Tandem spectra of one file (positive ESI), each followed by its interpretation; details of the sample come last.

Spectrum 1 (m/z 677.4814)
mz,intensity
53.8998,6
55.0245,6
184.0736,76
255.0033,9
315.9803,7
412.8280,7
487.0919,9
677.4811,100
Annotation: Unassigned. RT 7.7 min.

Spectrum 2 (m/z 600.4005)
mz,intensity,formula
86.0966,18,C5H12N+
104.1070,100,C5H14NO+
146.9819,14,C2H5NaO4P+
505.0162,3,
541.3265,25,C27H51NaO7P+ (C3H9N lost)
Annotation: [M+Na]+ of LPC 22:1, C30H60NO7P. (p = 0.91). RT 7.7 min.

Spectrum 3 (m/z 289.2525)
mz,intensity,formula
67.0547,31,C5H7+
81.0702,55,C6H9+
93.0700,46,C7H9+
95.0857,43,C7H11+
107.0859,16,C8H11+
121.1013,43,C9H13+
135.1173,32,C10H15+
163.1486,17,C12H19+
271.2429,36,C20H31+ (H2O lost)
289.2520,100,C20H33O+ (precursor)
Annotation: Ion formula C20H33O+; adduct and structure open. Class: Fatty Acyls. (p = 1.00). RT 7.6 min.

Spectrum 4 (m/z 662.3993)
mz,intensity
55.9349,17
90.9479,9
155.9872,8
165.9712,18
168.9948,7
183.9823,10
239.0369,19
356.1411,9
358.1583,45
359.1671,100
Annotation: No annotation. RT 7.8 min.

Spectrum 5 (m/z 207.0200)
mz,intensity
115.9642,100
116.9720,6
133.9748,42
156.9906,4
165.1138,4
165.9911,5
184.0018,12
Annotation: No annotation. RT 8.1 min.

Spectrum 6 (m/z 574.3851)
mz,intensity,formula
86.0966,24,C5H12N+
104.1071,100,C5H14NO+
105.1104,4,
146.9821,24,C2H5NaO4P+
369.3378,4,C23H45O3+
479.1398,3,
515.3099,32,C25H49NaO7P+ (C3H9N lost)
Annotation: C28H58NNaO7P+; most likely C28H58NO7P as [M+Na]+. No structure assigned. Class: Glycerophospholipids. (p = 0.99). RT 7.5 min.

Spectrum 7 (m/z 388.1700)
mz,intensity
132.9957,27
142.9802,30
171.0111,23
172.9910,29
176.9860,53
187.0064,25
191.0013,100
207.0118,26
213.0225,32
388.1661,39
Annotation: No annotation. RT 7.8 min.

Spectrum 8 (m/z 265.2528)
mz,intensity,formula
69.0702,58,C5H9+
81.0700,45,C6H9+
83.0856,37,C6H11+
95.0856,47,C7H11+
97.1014,32,C7H13+
109.1014,34,C8H13+
121.1014,33,C9H13+
135.1171,32,C10H15+
186.9684,32,
265.2524,100,C18H33O+ (precursor)
Annotation: C18H34O2, seen as [M+H-H2O]+: FA 18:1. Compound class: fatty acid. RT 7.5 min.

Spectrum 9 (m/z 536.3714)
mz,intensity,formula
62.0605,45,C2H8NO+
69.0702,16,C5H9+
81.0702,15,C6H9+
83.0857,16,C6H11+
95.0856,17,C7H11+
109.1013,13,C8H13+
155.0105,13,C3H8O5P+
364.3578,18,C24H46NO+
395.3524,100,C25H47O3+
396.3565,14,
Annotation: Lipid: LPE 22:1 (C27H54NO7P, [M+H]+). RT 7.6 min.

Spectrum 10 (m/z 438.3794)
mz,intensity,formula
89.0598,100,
112.9999,13,
133.0860,68,
151.0966,7,C6H15O4+
177.1122,10,
239.1493,59,C10H23O6+
319.1942,20,
337.2047,19,
Annotation: C23H52NO6+; most likely C23H48O6 as [M+NH4]+. No structure assigned. Class: Organooxygen compounds. (p = 0.97). RT 7.4 min.
Ranked candidates for C23H48O6 [M+NH4]+: 2-[2-[2-[2-(2-tridecoxyethoxy)ethoxy]ethoxy]ethoxy]ethanol, CCCCCCCCCCCCCOCCOCCOCCOCCOCCO: 0.14 | CCCCCCCCCCCC(C)OCCOCCOCCOCCOCCO (in silico): 0.09 | CCCCCCCC(CCCCC)OCCOCCOCCOCCOCCO: 0.03 | other: 0.74

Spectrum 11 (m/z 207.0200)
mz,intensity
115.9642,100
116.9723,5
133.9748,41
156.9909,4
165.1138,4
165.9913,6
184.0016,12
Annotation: No annotation. RT 7.6 min.

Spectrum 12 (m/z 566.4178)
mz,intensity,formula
60.0813,5,C3H10N+
86.0965,16,C5H12N+
104.1070,82,C5H14NO+
125.0000,5,C2H6O4P+
184.0735,100,C5H15NO4P+
489.3388,3,
566.4186,5,C29H61NO7P+ (precursor)
Annotation: [M+H]+ of LPC 21:0, C29H60NO7P (rule-based lipid annotation). Branching and the place of the chain on the backbone are not determined. RT 7.9 min.

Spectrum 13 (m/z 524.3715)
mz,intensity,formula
60.0814,7,C3H10N+
62.0605,3,
86.0966,21,C5H12N+
104.1071,84,C5H14NO+
124.9999,6,C2H6O4P+
184.0735,100,C5H15NO4P+
383.3521,14,C24H47O3+
506.3677,3,
524.3727,8,C26H55NO7P+ (precursor)
Annotation: Ion formula C26H55NO7P+; adduct and structure open. Class: Glycerophospholipids. (p = 1.00). RT 7.8 min.

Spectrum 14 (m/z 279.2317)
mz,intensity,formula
67.0546,70,C5H7+
81.0701,100,C6H9+
83.0857,6,C6H11+
95.0856,86,C7H11+
109.1013,60,C8H13+
121.1013,11,C9H13+
123.1168,41,C9H15+
137.1324,18,C10H17+
149.0242,6,
279.2326,35,C18H31O2+ (precursor)
Annotation: Ion formula C18H31O2+; adduct and structure open. Class: Fatty Acyls. (p = 1.00). RT 7.5 min.

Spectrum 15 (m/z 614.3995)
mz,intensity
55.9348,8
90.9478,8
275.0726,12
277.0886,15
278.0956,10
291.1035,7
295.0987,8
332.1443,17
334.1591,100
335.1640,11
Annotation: No annotation. RT 7.9 min.

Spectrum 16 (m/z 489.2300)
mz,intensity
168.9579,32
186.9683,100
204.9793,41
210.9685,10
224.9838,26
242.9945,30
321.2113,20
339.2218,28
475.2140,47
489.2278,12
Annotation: No confident match or formula. RT 7.4 min.

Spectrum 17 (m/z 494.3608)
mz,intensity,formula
84.0810,8,
155.0103,8,C3H8O5P+
322.3471,100,C22H44N+
323.3505,9,
340.3577,40,C22H46NO+
341.3613,3,
420.3238,5,C22H47NO4P+ (C3H6O2 lost)
476.3505,15,C25H51NO5P+ (H2O lost)
494.3619,14,C25H53NO6P+ (precursor)
Annotation: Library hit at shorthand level: LPE O-20:1 | C25H52NO6P | [M+H]+. Belongs to ether lysophosphatidylethanolamine. RT 7.7 min.

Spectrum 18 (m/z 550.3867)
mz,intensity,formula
62.0605,62,C2H8NO+
69.0703,8,C5H9+
81.0701,10,C6H9+
83.0859,15,C6H11+
95.0857,19,C7H11+
97.1013,8,C7H13+
104.1070,9,C5H14NO+
155.0110,21,C3H8O5P+
378.3741,16,C25H48NO+
409.3690,100,C26H49O3+
Annotation: Ion formula C28H57NO7P+; adduct and structure open. Class: Glycerophospholipids. (p = 1.00). RT 7.9 min.

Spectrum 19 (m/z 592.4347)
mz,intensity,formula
86.0966,19,C5H12N+
104.1071,73,C5H14NO+
125.0002,8,C2H6O4P+
184.0735,100,C5H15NO4P+
592.4302,10,C31H63NO7P+ (precursor)
Annotation: [M+H]+ of LPC 23:1, C31H62NO7P (rule-based lipid annotation). RT 8.0 min.

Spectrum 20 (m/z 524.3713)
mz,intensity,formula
60.0812,3,
86.0966,16,C5H12N+
90.9770,4,
104.1071,80,C5H14NO+
124.9998,5,C2H6O4P+
184.0737,100,C5H15NO4P+
447.7126,4,
524.3715,6,C26H55NO7P+ (precursor)
Annotation: Lipid: LPC 18:0 (C26H54NO7P, [M+H]+). RT 8.3 min.

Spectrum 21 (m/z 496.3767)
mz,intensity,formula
57.0341,13,C3H5O+
57.0704,21,C4H9+
62.0605,100,C2H8NO+
71.0859,24,C5H11+
75.0444,50,C3H7O2+
85.1014,19,C6H13+
98.9842,25,H4O4P+
104.1072,37,C5H14NO+
155.0106,13,C3H8O5P+
184.0737,53,C5H15NO4P+
Annotation: Ion formula C25H55NO6P+; adduct and structure open. Class: Glycerophospholipids. (p = 1.00). RT 7.6 min.

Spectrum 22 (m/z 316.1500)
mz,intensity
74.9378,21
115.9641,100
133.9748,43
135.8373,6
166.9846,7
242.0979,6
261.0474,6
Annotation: No annotation. RT 8.3 min.

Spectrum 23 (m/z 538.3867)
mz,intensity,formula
57.0705,17,C4H9+
62.0605,32,C2H8NO+
71.0859,16,C5H11+
85.1014,11,C6H13+
95.0856,6,C7H11+
109.1013,5,C8H13+
155.0107,12,C3H8O5P+
366.3733,14,C24H48NO+
397.3683,100,C25H49O3+
398.3716,15,
Annotation: Level 3: LPE 22:0 | C27H56NO7P | [M+H]+. Branching and the place of the chain on the backbone are not determined. RT 8.1 min.

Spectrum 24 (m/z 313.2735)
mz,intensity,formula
57.0339,10,C3H5O+
57.0704,48,C4H9+
69.0704,9,C5H9+
71.0858,42,C5H11+
81.0701,13,C6H9+
83.0857,13,C6H11+
85.1014,23,C6H13+
95.0855,20,C7H11+
109.1013,12,C8H13+
313.2736,100,C19H37O3+ (precursor)
Annotation: Ion formula C19H37O3+; adduct and structure open. Class: Glycerolipids. (p = 1.00). RT 7.6 min.

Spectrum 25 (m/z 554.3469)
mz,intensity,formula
57.0704,22,C4H9+
71.0858,20,C5H11+
88.0394,83,C3H6NO2+
98.9843,14,H4O4P+
104.1069,19,C5H14NO+
106.0500,47,C3H8NO3+
155.0104,45,C3H8O5P+
184.0731,21,C5H15NO4P+
369.3370,100,C23H45O3+
382.3322,15,C23H44NO3+
Annotation: [M+H]+ of LPS 20:0, C26H52NO9P. (p = 0.95). RT 7.7 min.

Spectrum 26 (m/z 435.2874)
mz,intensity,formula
69.0703,9,C5H9+
81.0701,16,C6H9+
95.0856,17,C7H11+
97.1013,5,C7H13+
109.1012,10,C8H13+
112.9999,100,CH6O4P+
155.0106,9,C3H8O5P+
169.0262,100,C4H10O5P+
183.0417,5,C5H12O5P+
187.0373,9,C4H12O6P+
Annotation: C22H44O6P+; most likely C22H43O6P as [M+H]+. No structure assigned. (p = 0.98). RT 8.0 min.
Ranked candidates for C22H43O6P [M+H]+: CCCCCCCCC=CCCCCCCC=COCC(O)COP(=O)(O)OC (in silico): 0.15 | other: 0.85

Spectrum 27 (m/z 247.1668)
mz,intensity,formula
117.9596,4,
118.9672,5,
120.9650,4,
124.0871,100,C6H10N3+
231.8906,3,
232.8878,4,
236.8968,14,
237.8946,9,
Annotation: Ion formula C12H19N6+; adduct and structure open. (p = 0.97). RT 8.0 min.

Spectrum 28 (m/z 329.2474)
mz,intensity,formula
81.0701,16,C6H9+
93.0699,13,C7H9+
95.0856,14,C7H11+
119.0856,13,C9H11+
121.1012,16,C9H13+
131.0857,12,C10H11+
133.1012,13,C10H13+
161.1326,13,C12H17+
175.1482,13,C13H19+
329.2476,100,C22H33O2+ (precursor)
Annotation: Ion formula C22H33O2+; adduct and structure open. Class: Fatty Acyls. (p = 1.00). RT 7.7 min.

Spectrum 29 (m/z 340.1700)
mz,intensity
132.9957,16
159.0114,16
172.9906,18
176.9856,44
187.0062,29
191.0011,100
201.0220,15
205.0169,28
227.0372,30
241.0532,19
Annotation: No annotation. RT 7.9 min.

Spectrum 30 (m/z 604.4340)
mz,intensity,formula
60.0812,5,C3H10N+
86.0966,19,C5H12N+
104.1071,88,C5H14NO+
124.9999,6,C2H6O4P+
184.0735,100,C5H15NO4P+
604.4352,6,C32H63NO7P+ (precursor)
Annotation: Lipid: LPC 24:2 (C32H62NO7P, [M+H]+). RT 7.9 min.

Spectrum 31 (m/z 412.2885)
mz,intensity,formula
56.0499,16,C3H6N+
81.0702,5,C6H9+
95.0855,5,C7H11+
104.0528,48,C4H10NS+
109.1016,6,C8H13+
133.0318,26,C5H9O2S+
150.0586,100,C5H12NO2S+
318.2804,4,C21H36NO+ (C2H6O2S lost)
364.2847,21,C22H38NO3+ (CH4S lost)
412.2884,5,C23H42NO3S+ (precursor)
Annotation: C23H42NO3S+; most likely C23H41NO3S as [M+H]+. No structure assigned. Class: Carboxylic acids and derivatives. (p = 0.96). RT 7.6 min.

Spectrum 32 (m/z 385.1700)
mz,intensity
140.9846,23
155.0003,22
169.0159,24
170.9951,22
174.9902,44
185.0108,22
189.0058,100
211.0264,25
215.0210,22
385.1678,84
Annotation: Unassigned. RT 7.7 min.

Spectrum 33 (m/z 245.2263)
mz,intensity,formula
81.0701,19,C6H9+
91.0542,14,C7H7+
95.0856,21,C7H11+
119.0857,25,C9H11+
121.1012,19,C9H13+
133.1013,29,C10H13+
147.1169,29,C11H15+ (C7H14 lost)
161.1327,24,C12H17+ (C6H12 lost)
175.1485,19,C13H19+ (C5H10 lost)
245.2266,100,C18H29+ (precursor)
Annotation: Ion formula C18H29+; adduct and structure open. (p = 1.00). RT 7.9 min.

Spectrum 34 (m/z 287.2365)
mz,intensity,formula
71.0858,11,C5H11+
105.0699,29,C8H9+
117.0701,15,C9H9+
131.0856,28,C10H11+
145.1010,11,C11H13+
157.1013,16,C12H13+
171.1171,13,C13H15+
243.2112,11,C18H27+ (C2H4O lost)
269.2264,50,C20H29+ (H2O lost)
287.2368,100,C20H31O+ (precursor)
Annotation: Ion formula C20H31O+; adduct and structure open. (p = 1.00). RT 7.8 min.

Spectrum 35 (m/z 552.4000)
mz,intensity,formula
86.0965,11,C5H12N+
104.1070,24,C5H14NO+
184.0735,100,C5H15NO4P+
Annotation: LPC 20:0, C28H58NO7P, [M+H]+; lysophosphatidylcholine by its class-specific fragments. RT 7.5 min.

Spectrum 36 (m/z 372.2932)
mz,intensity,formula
69.0703,20,C5H9+
81.0701,23,C6H9+
83.0857,27,C6H11+
87.0264,20,C4H7S+
95.0856,27,C7H11+
97.1012,19,C7H13+
109.1012,15,C8H13+
268.3000,50,C18H38N+
326.2880,28,C20H40NS+ (CH2O2 lost)
372.2935,100,C21H42NO2S+ (precursor)
Annotation: C21H42NO2S+; most likely C21H41NO2S as [M+H]+. No structure assigned. Class: Carboxylic acids and derivatives. (p = 0.92). RT 7.9 min.
Ranked candidates for C21H41NO2S [M+H]+: CCCCCCCCCCCCCCCCCC1NC(C(=O)O)CS1 (in silico): 0.20 | other: 0.80

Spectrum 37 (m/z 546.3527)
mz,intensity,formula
86.0965,19,C5H12N+
104.1070,100,C5H14NO+
146.9821,15,C2H5NaO4P+
159.0327,4,
240.9500,4,
341.3064,5,C21H41O3+
487.2774,42,
497.5098,4,
514.9695,4,
546.3521,7,C26H54NNaO7P+ (precursor)
Annotation: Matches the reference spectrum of LPC 18:0: C26H54NO7P, ion [M+Na]+. Belongs to lysophosphatidylcholine. RT 7.8 min.

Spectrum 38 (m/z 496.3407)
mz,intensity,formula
60.0814,4,
86.0966,28,C5H12N+
89.0600,6,
104.1070,74,C5H14NO+
155.0097,5,C3H8O5P+
156.9635,5,
184.0735,100,C5H15NO4P+
184.8561,3,
253.8171,3,
353.0827,4,
Annotation: lysophosphatidylcholine; LPC 16:0; C24H50NO7P; [M+H]+. RT 7.9 min.

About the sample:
Source: Mus musculus
MS platform: Q Exactive
Method: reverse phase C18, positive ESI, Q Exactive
Extract: methanol-water (1:1)
Material: ileum
Project: ABX 3D Mouse Plates 1-16
